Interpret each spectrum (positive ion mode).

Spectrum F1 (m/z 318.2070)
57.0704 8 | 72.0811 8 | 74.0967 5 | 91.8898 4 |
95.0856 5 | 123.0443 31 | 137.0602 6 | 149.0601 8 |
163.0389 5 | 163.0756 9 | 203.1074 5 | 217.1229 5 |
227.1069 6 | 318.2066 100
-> Composition C19H28NO3+; not identified further. Class: Phenols. Confidence 1.00. Eluted at 262 s.
Peak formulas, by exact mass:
57.0704 C4H9+
72.0811 C4H10N+
74.0967 C4H12N+
95.0856 C7H11+
123.0443 C7H7O2+
137.0602 C8H9O2+
149.0601 C9H9O2+
163.0389 C9H7O3+
163.0756 C10H11O2+
203.1074 C13H15O2+
217.1229 C14H17O2+
318.2066 C19H28NO3+ (precursor)

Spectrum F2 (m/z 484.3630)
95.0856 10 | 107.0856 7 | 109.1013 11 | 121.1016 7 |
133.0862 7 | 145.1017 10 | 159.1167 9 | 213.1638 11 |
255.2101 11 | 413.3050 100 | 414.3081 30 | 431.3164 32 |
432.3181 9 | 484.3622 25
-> Likely formula C27H46O6 ([M+NH4]+, ion C27H50NO6+). Class: Steroids and steroid derivatives. Confidence 0.90. Eluted at 268 s.
Peak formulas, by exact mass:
95.0856 C7H11+
107.0856 C8H11+
109.1013 C8H13+
121.1016 C9H13+
145.1017 C11H13+
159.1167 C12H15+
213.1638 C16H21+
413.3050 C27H41O3+
431.3164 C27H43O4+
484.3622 C27H50NO6+ (precursor)
Ranked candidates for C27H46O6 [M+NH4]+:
CC(CCC(O)C(C)C(=O)O)C1CCC2C3C(O)CC4CC(O)CCC4(C)C3CC(O)C12C (13%)
CC(CCCC(C)(O)C(=O)O)C1CCC2C3C(O)CC4CC(O)CCC4(C)C3CC(O)C12C (11%)
CC(CCC(O)C(C)C(=O)O)C1C(O)CC2C3C(O)CC4CC(O)CCC4(C)C3CCC21C (3%)
none of these (73%)

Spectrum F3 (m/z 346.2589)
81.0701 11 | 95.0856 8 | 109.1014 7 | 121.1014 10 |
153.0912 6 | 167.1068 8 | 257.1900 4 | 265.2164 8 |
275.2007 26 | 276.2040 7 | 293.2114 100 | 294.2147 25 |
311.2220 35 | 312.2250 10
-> Likely formula C18H32O5 ([M+NH4]+, ion C18H36NO5+). Class: Fatty Acyls. Confidence 0.99. Eluted at 271 s.
Peak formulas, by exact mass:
81.0701 C6H9+
95.0856 C7H11+
109.1014 C8H13+
121.1014 C9H13+
153.0912 C9H13O2+
167.1068 C10H15O2+
257.1900 C18H25O+
265.2164 C17H29O2+
275.2007 C18H27O2+
293.2114 C18H29O3+
311.2220 C18H31O4+

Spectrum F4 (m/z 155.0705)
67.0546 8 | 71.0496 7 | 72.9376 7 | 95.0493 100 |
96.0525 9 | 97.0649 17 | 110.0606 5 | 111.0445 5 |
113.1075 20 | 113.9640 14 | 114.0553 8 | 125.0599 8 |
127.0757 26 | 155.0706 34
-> Composition C8H11O3+; not identified further. Confidence 1.00. Eluted at 271 s.
Peak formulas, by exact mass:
67.0546 C5H7+
71.0496 C4H7O+
95.0493 C6H7O+
97.0649 C6H9O+
111.0445 C6H7O2+
125.0599 C7H9O2+
127.0757 C7H11O2+
155.0706 C8H11O3+ (precursor)

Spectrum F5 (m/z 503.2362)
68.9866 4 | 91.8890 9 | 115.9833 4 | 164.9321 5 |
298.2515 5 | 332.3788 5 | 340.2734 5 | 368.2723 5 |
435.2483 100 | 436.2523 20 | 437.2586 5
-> Unknown. Eluted at 272 s.

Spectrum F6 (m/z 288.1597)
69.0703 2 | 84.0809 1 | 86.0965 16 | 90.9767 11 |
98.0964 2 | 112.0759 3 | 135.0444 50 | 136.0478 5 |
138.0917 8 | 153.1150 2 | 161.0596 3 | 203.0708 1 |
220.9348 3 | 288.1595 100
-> Piperanine, C17H21NO3, [M+H]+, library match (level 2). SMILES O=C(C=CCCc1ccc2c(c1)OCO2)N1CCCCC1 Stereochemistry is not determined. Class: Organoheterocyclic compounds > Benzodioxoles. Eluted at 273 s.
Peak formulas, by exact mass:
69.0703 C5H9+
84.0809 C5H10N+ tetrahydropyridinium (piperidine type)
86.0965 C5H12N+ from *N1CCCCC1
98.0964 C6H12N+
112.0759 C6H10NO+ from *C(=O)N1CCCCC1
135.0444 C8H7O2+ methylenedioxybenzyl or methoxybenzoyl
138.0917 C8H12NO+ from *C=CC(=O)N1CCCCC1
161.0596 C10H9O2+
203.0708 C12H11O3+ from *C(=O)C=CCCc1ccc2c(c1)OCO2
288.1595 C17H22NO3+ (precursor)

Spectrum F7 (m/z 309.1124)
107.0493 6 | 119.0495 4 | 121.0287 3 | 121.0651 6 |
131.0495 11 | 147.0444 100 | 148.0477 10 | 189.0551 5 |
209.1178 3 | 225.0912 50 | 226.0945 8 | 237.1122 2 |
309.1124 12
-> [M+H]+ of Bisdemethoxycurcumin (C19H16O4); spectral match. O=C(C=Cc1ccc(O)cc1)CC(=O)C=Cc1ccc(O)cc1 The isomer 5-hydroxy-1,7-bis(4-hydroxyphenyl)hepta-1,4,6-trien-3-one (O=C(C=Cc1ccc(O)cc1)C=C(O)C=Cc1ccc(O)cc1) fits about as well. Class: Phenylpropanoids and polyketides > Diarylheptanoids. Eluted at 273 s.
Peak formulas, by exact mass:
107.0493 C7H7O+
119.0495 C8H7O+
121.0287 C7H5O2+
121.0651 C8H9O+
131.0495 C9H7O+
147.0444 C9H7O2+
189.0551 C11H9O3+
225.0912 C15H13O2+
309.1124 C19H17O4+ (precursor)

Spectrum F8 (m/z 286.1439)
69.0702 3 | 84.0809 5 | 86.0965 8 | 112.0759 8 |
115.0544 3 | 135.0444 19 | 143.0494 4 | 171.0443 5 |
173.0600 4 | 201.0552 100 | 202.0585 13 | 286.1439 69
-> Putatively Piperine (C17H19NO3, [M+H]+): O=C(C=CC=Cc1ccc2c(c1)OCO2)N1CCCCC1. Belongs to Alkaloids and derivatives. Eluted at 276 s.
Peak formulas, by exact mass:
69.0702 C5H9+
84.0809 C5H10N+ tetrahydropyridinium (piperidine type)
86.0965 C5H12N+ from *N1CCCCC1
112.0759 C6H10NO+ from *C(=O)N1CCCCC1
115.0544 C9H7+
135.0444 C8H7O2+
143.0494 C10H7O+
171.0443 C11H7O2+
173.0600 C11H9O2+ from *C=CC=Cc1ccc2c(c1)OCO2
201.0552 C12H9O3+ from *C(=O)C=CC=Cc1ccc2c(c1)OCO2
286.1439 C17H20NO3+ (precursor)

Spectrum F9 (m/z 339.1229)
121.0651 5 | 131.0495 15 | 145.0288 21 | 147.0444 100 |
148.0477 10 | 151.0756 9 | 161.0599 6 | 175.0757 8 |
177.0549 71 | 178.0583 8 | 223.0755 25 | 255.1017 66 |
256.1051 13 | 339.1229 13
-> Demethoxycurcumin, C20H18O5, [M+H]+, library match (level 2). SMILES COc1cc(C=CC(=O)CC(=O)C=Cc2ccc(O)cc2)ccc1O. (Phenylpropanoids and polyketides > Diarylheptanoids). Eluted at 276 s.
Peak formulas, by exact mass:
121.0651 C8H9O+ from *C=Cc1ccc(O)cc1
131.0495 C9H7O+
145.0288 C9H5O2+
147.0444 C9H7O2+ coumaroyl acylium
151.0756 C9H11O2+
161.0599 C10H9O2+ from *CC(=O)C=Cc1ccc(O)cc1
175.0757 C11H11O2+
177.0549 C10H9O3+ feruloyl acylium
223.0755 C15H11O2+
255.1017 C16H15O3+
339.1229 C20H19O5+ (precursor)

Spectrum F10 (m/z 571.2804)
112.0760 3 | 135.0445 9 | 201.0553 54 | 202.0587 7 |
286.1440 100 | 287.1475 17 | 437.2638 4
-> Composition C34H39N2O6+; not identified further. Confidence 1.00. Eluted at 277 s.
Peak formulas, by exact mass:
135.0445 C8H7O2+
201.0553 C12H9O3+
286.1440 C17H20NO3+

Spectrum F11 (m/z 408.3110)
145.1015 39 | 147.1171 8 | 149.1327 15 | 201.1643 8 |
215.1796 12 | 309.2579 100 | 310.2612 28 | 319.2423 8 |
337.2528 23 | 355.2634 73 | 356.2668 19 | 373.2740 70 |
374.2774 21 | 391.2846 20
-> Level 3: C24H38O4 | [M+NH4]+ | 12-Ketolithocholic acid or isomer | CC(CCC(=O)O)C1CCC2C3CCC4CC(O)CCC4(C)C3CC(=O)C12C. Eluted at 279 s.
Peak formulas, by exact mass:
145.1015 C11H13+
147.1171 C11H15+
149.1327 C11H17+
201.1643 C15H21+
215.1796 C16H23+
309.2579 C23H33+
337.2528 C24H33O+
355.2634 C24H35O2+
373.2740 C24H37O3+
391.2846 C24H39O4+

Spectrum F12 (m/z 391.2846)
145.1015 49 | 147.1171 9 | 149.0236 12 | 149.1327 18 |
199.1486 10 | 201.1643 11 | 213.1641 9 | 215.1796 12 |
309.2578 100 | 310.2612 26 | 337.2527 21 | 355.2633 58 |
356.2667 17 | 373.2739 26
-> Level 2: 12-Ketolithocholic acid | C24H38O4 | [M+H]+ | CC(CCC(=O)O)C1CCC2C3CCC4CC(O)CCC4(C)C3CC(=O)C12C. Compound class: Lipids and lipid-like molecules > Steroids and steroid derivatives. Possibly an in-source product of F11. Eluted at 279 s.
Peak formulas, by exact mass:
145.1015 C11H13+
147.1171 C11H15+
149.1327 C11H17+
199.1486 C15H19+
201.1643 C15H21+
213.1641 C16H21+
215.1796 C16H23+
309.2578 C23H33+
337.2527 C24H33O+
355.2633 C24H35O2+
373.2739 C24H37O3+

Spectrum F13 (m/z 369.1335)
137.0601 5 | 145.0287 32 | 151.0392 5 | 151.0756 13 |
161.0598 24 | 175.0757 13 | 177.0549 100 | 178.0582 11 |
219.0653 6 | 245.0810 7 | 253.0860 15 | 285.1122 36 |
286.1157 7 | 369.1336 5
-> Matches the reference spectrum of curcumin. Formula C21H20O6, ion [M+H]+, structure COc1cc(C=CC(=O)CC(=O)C=Cc2ccc(O)c(OC)c2)ccc1O. Alternative with the same formula: COc1cc(C=CC(=O)C=C(O)C=Cc2ccc(O)c(OC)c2)ccc1O. Eluted at 280 s.
Peak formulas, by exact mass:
137.0601 C8H9O2+
145.0287 C9H5O2+
151.0392 C8H7O3+
151.0756 C9H11O2+
161.0598 C10H9O2+
175.0757 C11H11O2+
177.0549 C10H9O3+
219.0653 C12H11O4+
245.0810 C14H13O4+
253.0860 C16H13O3+
285.1122 C17H17O4+
369.1336 C21H21O6+ (precursor)

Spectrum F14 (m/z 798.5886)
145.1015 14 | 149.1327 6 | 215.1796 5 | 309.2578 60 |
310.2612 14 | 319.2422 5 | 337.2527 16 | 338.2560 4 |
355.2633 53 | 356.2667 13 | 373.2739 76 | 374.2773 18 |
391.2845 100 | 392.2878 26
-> Composition C48H80NO8+; not identified further. This ion alone may not settle the call. Confidence 0.96. Eluted at 281 s.
Peak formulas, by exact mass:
145.1015 C11H13+
149.1327 C11H17+
215.1796 C16H23+
309.2578 C23H33+
319.2422 C24H31+
337.2527 C24H33O+
355.2633 C24H35O2+
373.2739 C24H37O3+
391.2845 C24H39O4+

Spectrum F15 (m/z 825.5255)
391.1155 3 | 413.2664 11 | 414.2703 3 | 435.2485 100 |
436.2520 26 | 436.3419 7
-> Unassigned. Eluted at 281 s.

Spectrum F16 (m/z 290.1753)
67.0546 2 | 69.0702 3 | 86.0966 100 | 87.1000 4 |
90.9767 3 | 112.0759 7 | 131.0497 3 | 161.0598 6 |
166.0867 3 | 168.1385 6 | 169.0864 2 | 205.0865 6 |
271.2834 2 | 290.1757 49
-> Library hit: Tetrahydropiperine; C17H23NO3; [M+H]+; O=C(CCCCc1ccc2c(c1)OCO2)N1CCCCC1. Isomers are not excluded. Compound class: Organoheterocyclic compounds > Benzodioxoles. Eluted at 282 s.
Peak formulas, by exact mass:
69.0702 C5H9+
86.0966 C5H12N+ from *N1CCCCC1
112.0759 C6H10NO+ from *C(=O)N1CCCCC1
131.0497 C9H7O+
161.0598 C10H9O2+
168.1385 C10H18NO+ from *CCCCC(=O)N1CCCCC1
205.0865 C12H13O3+ from *C(=O)CCCCc1ccc2c(c1)OCO2
290.1757 C17H24NO3+ (precursor)

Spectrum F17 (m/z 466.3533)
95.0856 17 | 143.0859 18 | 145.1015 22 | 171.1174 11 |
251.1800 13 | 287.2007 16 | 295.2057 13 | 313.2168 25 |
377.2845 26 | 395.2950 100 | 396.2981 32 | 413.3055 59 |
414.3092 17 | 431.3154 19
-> Likely formula C27H44O5 ([M+NH4]+, ion C27H48NO5+). Class: Steroids and steroid derivatives. Confidence 0.95. Eluted at 284 s.
Peak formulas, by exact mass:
95.0856 C7H11+
143.0859 C11H11+
145.1015 C11H13+
171.1174 C13H15+
251.1800 C19H23+
377.2845 C27H37O+
395.2950 C27H39O2+
413.3055 C27H41O3+
431.3154 C27H43O4+
Ranked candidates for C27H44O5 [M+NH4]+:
3alpha,12alpha-Dihydroxy-7-oxo-5beta-cholestan-26-oic acid, CC(CCCC(C)C1CCC2C3C(=O)CC4CC(O)CCC4(C)C3CC(O)C12C)C(=O)O (15%)
CC1(C)CCC(C(C)(O)C2CCC3(O)C4=CCC5CC(O)C(O)CC5(C)C4CCC23C)O1 (4%)
none of these (81%)

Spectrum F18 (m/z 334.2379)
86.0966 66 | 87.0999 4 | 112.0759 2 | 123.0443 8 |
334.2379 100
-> Likely formula C20H31NO3 ([M+H]+, ion C20H32NO3+). Confidence 0.95. Eluted at 284 s.
Peak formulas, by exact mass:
86.0966 C5H12N+
123.0443 C7H7O2+
334.2379 C20H32NO3+ (precursor)
Ranked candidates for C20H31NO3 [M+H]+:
O=C(CCCCCCCCc1ccc(O)c(O)c1)N1CCCCC1 (in silico) (22%)
none of these (78%)

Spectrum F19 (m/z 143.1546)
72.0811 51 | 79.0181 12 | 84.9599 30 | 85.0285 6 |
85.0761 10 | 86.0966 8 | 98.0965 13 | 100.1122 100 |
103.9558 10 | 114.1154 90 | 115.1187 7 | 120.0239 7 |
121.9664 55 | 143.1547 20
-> Composition C8H19N2+; not identified further. Confidence 0.90. Eluted at 284 s.
Peak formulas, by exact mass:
72.0811 C4H10N+
85.0761 C4H9N2+
86.0966 C5H12N+
98.0965 C6H12N+
100.1122 C6H14N+
143.1547 C8H19N2+ (precursor)

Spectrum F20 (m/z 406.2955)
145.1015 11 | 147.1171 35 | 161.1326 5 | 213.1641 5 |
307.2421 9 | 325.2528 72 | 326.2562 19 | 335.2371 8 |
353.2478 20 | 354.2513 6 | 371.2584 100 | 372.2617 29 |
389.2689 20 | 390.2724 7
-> Composition C24H40NO4+; not identified further. Class: Steroids and steroid derivatives. Confidence 1.00. Eluted at 285 s.
Peak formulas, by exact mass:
145.1015 C11H13+
147.1171 C11H15+
161.1326 C12H17+
213.1641 C16H21+
307.2421 C23H31+
325.2528 C23H33O+
335.2371 C24H31O+
353.2478 C24H33O2+
371.2584 C24H35O3+
389.2689 C24H37O4+

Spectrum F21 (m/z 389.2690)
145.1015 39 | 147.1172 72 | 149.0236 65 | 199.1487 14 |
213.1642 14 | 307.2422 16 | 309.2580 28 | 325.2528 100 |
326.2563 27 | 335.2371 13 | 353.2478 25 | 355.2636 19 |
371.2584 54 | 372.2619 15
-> Composition C24H37O4+; not identified further. Confidence 1.00. Eluted at 285 s.
Peak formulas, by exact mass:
145.1015 C11H13+
147.1172 C11H15+
149.0236 C8H5O3+
199.1487 C15H19+
213.1642 C16H21+
307.2422 C23H31+
309.2580 C23H33+
325.2528 C23H33O+
335.2371 C24H31O+
353.2478 C24H33O2+
371.2584 C24H35O3+

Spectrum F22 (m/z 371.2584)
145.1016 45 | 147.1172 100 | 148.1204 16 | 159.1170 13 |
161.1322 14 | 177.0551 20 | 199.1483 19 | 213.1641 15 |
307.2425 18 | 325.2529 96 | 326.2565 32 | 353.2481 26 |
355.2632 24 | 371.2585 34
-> Composition C24H35O3+; not identified further. Class: Steroids and steroid derivatives. Confidence 1.00. Eluted at 287 s.
Peak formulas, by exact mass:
145.1016 C11H13+
147.1172 C11H15+
159.1170 C12H15+
161.1322 C12H17+
177.0551 C10H9O3+
199.1483 C15H19+
213.1641 C16H21+
307.2425 C23H31+
325.2529 C23H33O+
353.2481 C24H33O2+
371.2585 C24H35O3+ (precursor)

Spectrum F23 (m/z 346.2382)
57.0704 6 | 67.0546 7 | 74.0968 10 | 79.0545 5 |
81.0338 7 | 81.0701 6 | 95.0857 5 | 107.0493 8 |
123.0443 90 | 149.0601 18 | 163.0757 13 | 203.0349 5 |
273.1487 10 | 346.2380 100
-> Likely formula C21H31NO3 ([M+H]+, ion C21H32NO3+). Class: Phenols. Confidence 0.96. Eluted at 290 s.
Peak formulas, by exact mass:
57.0704 C4H9+
67.0546 C5H7+
74.0968 C4H12N+
79.0545 C6H7+
81.0338 C5H5O+
81.0701 C6H9+
95.0857 C7H11+
107.0493 C7H7O+
123.0443 C7H7O2+
149.0601 C9H9O2+
163.0757 C10H11O2+
273.1487 C17H21O3+
346.2380 C21H32NO3+ (precursor)
Ranked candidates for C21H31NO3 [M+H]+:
CC(C)CNC(=O)C=CC=CCCCCCCc1ccc(O)c(O)c1 (in silico) (21%)
none of these (79%)

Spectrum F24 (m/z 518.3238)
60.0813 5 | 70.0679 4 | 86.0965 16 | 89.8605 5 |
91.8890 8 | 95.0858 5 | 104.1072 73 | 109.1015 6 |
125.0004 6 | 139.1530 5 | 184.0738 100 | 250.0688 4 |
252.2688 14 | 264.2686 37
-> Lipid: LPC 18:3 (C26H48NO7P, [M+H]+). Double-bond position and branching are not determined. Eluted at 292 s.
Peak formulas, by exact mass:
60.0813 C3H10N+
86.0965 C5H12N+
95.0858 C7H11+
104.1072 C5H14NO+
109.1015 C8H13+
125.0004 C2H6O4P+
184.0738 C5H15NO4P+
252.2688 C17H34N+
264.2686 C18H34N+

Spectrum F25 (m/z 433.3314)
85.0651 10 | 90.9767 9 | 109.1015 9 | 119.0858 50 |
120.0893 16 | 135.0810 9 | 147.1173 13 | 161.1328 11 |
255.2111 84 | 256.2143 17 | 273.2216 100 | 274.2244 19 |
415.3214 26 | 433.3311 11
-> Composition C27H45O4+; not identified further. Confidence 0.99. Eluted at 293 s.
Peak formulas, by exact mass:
85.0651 C5H9O+
109.1015 C8H13+
119.0858 C9H11+
135.0810 C9H11O+
147.1173 C11H15+
161.1328 C12H17+
255.2111 C19H27+
273.2216 C19H29O+
415.3214 C27H43O3+
433.3311 C27H45O4+ (precursor)

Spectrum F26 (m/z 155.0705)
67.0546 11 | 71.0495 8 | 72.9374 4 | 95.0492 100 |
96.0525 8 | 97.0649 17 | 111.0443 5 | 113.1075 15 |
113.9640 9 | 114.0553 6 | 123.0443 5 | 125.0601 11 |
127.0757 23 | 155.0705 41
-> Composition C8H11O3+; not identified further. Confidence 1.00. Eluted at 294 s.
Peak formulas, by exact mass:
67.0546 C5H7+
71.0495 C4H7O+
95.0492 C6H7O+
97.0649 C6H9O+
111.0443 C6H7O2+
123.0443 C7H7O2+
125.0601 C7H9O2+
127.0757 C7H11O2+
155.0705 C8H11O3+ (precursor)

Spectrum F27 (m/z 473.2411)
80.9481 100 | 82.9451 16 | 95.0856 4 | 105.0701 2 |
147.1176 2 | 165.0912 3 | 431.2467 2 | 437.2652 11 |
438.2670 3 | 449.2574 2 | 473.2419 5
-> Unassigned. Eluted at 296 s.

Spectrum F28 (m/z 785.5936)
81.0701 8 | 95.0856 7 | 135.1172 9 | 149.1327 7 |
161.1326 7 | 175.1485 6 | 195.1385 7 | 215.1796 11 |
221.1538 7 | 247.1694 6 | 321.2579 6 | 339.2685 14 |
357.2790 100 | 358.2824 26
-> Composition C48H81O8+; not identified further. Class: Steroids and steroid derivatives. Confidence 1.00. Eluted at 296 s.
Peak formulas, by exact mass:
81.0701 C6H9+
95.0856 C7H11+
135.1172 C10H15+
149.1327 C11H17+
161.1326 C12H17+
175.1485 C13H19+
195.1385 C12H19O2+
215.1796 C16H23+
221.1538 C14H21O2+
247.1694 C16H23O2+
321.2579 C24H33+
339.2685 C24H35O+
357.2790 C24H37O2+
Ranked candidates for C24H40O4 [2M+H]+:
Deoxycholic acid, CC(CCC(=O)O)C1CCC2C3CCC4CC(O)CCC4(C)C3CC(O)C12C (30%)
ChenoDeoxyCholic acid, CC(CCC(=O)O)C1CCC2C3C(O)CC4CC(O)CCC4(C)C3CCC12C (14%)
Hyodeoxycholic acid, CC(CCC(=O)O)C1CCC2C3CC(O)C4CC(O)CCC4(C)C3CCC12C (7%)
1beta,3alpha-Dihydroxy-5beta-cholan-24-oic Acid, CC(CCC(=O)O)C1CCC2C3CCC4CC(O)CC(O)C4(C)C3CCC12C (4%)
CC(CCC(=O)O)C1CCC2C3CCC4CC(O)CCC4(C)C3C(O)CC12C (4%)
none of these (41%)

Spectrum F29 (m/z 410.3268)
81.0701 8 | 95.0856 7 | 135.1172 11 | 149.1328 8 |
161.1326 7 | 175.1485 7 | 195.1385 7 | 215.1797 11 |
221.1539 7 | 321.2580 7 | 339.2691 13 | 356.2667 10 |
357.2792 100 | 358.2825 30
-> Deoxycholic acid, C24H40O4, [M+NH4]+, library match (level 2). SMILES CC(CCC(=O)O)C1CCC2C3CCC4CC(O)CCC4(C)C3CC(O)C12C The isomer ChenoDeoxyCholic acid (CC(CCC(=O)O)C1CCC2C3C(O)CC4CC(O)CCC4(C)C3CCC12C) fits about as well. Belongs to Lipids and lipid-like molecules > Steroids and steroid derivatives. Eluted at 297 s.
Peak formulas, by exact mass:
81.0701 C6H9+
95.0856 C7H11+
135.1172 C10H15+
149.1328 C11H17+
161.1326 C12H17+
175.1485 C13H19+
195.1385 C12H19O2+
215.1797 C16H23+
221.1539 C14H21O2+
321.2580 C24H33+
339.2691 C24H35O+
357.2792 C24H37O2+

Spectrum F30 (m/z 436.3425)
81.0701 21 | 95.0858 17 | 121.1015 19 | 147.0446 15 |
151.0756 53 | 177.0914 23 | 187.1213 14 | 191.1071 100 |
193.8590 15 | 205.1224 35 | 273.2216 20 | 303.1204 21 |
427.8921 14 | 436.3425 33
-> Composition C26H46NO4+; not identified further. Confidence 0.92. Eluted at 297 s.
Peak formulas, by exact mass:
81.0701 C6H9+
95.0858 C7H11+
121.1015 C9H13+
147.0446 C9H7O2+
151.0756 C9H11O2+
177.0914 C11H13O2+
191.1071 C12H15O2+
205.1224 C13H17O2+
273.2216 C19H29O+
436.3425 C26H46NO4+ (precursor)
Ranked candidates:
Maxacalcitol, C=C1C(=CC=C2CCCC3(C)C2CCC3C(C)OCCC(C)(C)O)CC(O)CC1O as [M+NH4]+ (23%)
CCCC1C(C(C)(C)CCC(CC)NOC)CCC2(C)C(C3=CC(=O)OC3)CCC12O as [M+H]+ (4%)
none of these (73%)

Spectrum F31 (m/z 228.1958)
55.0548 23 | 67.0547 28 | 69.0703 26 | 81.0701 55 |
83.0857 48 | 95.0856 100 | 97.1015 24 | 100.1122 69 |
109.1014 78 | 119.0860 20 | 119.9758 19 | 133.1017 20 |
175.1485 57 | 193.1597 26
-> Composition C13H26NO2+; not identified further. Confidence 1.00. Eluted at 299 s.
Peak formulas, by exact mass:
55.0548 C4H7+
67.0547 C5H7+
69.0703 C5H9+
81.0701 C6H9+
83.0857 C6H11+
95.0856 C7H11+
97.1015 C7H13+
100.1122 C6H14N+
109.1014 C8H13+
119.0860 C9H11+
133.1017 C10H13+
175.1485 C13H19+
193.1597 C13H21O+

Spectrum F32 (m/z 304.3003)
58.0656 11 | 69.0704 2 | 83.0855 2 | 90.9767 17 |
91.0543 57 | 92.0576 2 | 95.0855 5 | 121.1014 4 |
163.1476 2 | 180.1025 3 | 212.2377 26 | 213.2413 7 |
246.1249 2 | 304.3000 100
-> [M]+ of C21H38N: Benzododecinium, CCCCCCCCCCCC[N+](C)(C)Cc1ccccc1, or an isomer much like it. Class: Benzene and substituted derivatives. Confidence 0.92. Eluted at 300 s.
Peak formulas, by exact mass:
58.0656 C3H8N+
69.0704 C5H9+
83.0855 C6H11+
91.0543 C7H7+
95.0855 C7H11+
121.1014 C9H13+
163.1476 C12H19+
212.2377 C14H30N+
304.3000 C21H38N+ (precursor)
Ranked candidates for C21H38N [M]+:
Benzododecinium, CCCCCCCCCCCC[N+](C)(C)Cc1ccccc1 (92%)
none of these (8%)

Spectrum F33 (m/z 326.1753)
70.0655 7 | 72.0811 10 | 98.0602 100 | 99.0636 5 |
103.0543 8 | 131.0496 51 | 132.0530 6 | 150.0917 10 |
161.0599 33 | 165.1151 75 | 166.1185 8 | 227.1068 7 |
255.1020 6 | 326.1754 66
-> Composition C20H24NO3+; not identified further. Class: Benzodioxoles. Confidence 1.00. Eluted at 304 s.
Peak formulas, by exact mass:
70.0655 C4H8N+
72.0811 C4H10N+
98.0602 C5H8NO+
103.0543 C8H7+
131.0496 C9H7O+
150.0917 C9H12NO+
161.0599 C10H9O2+
165.1151 C10H15NO+•
227.1068 C15H15O2+
255.1020 C16H15O3+
326.1754 C20H24NO3+ (precursor)

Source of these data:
Species: Homo sapiens
Instrument: Q Exactive
Preparation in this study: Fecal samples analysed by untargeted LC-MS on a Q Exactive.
Clinical group: inflammatory bowel disease
Material: feces
Dataset: IBD Stool Samples Metabolomics
